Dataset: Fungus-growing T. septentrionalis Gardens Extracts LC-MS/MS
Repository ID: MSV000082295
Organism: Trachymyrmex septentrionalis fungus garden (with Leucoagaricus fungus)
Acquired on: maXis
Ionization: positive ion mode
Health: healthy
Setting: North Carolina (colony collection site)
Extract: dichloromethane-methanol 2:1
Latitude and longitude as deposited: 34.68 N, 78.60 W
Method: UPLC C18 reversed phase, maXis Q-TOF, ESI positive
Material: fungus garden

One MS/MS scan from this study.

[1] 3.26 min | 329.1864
strong (>30%): 329.1859 [C19H25N2O3+ precursor]
medium (5-30%): 188.0724 162.0564 [C9H8NO2+ (C10H17NO lost)]
weak (<5%): 312.1787 311.1776 [C19H23N2O2+ (H2O lost)] 254.1162 228.1042 216.1022 215.0837 189.0754 176.0735 164.0699 [C9H10NO2+ (C10H15NO lost)] 163.0607 160.0751 [C10H10NO+ (C9H15NO2 lost)] 154.1233 [C9H16NO+ (C10H9NO2 lost)] 153.1119 152.1069 [C9H14NO+ (C10H11NO2 lost)] 122.0977 [C8H12N+]

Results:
1 (329.1864): C19H25N2O3+; most likely C19H24N2O3 as [M+H]+. No structure assigned.
Chance of each structure for C19H24N2O3 [M+H]+: CCC1NC2CC3(C(=O)Nc4cc(OC)ccc43)C3CC1C2CO3 (43%) | none of these (57%)
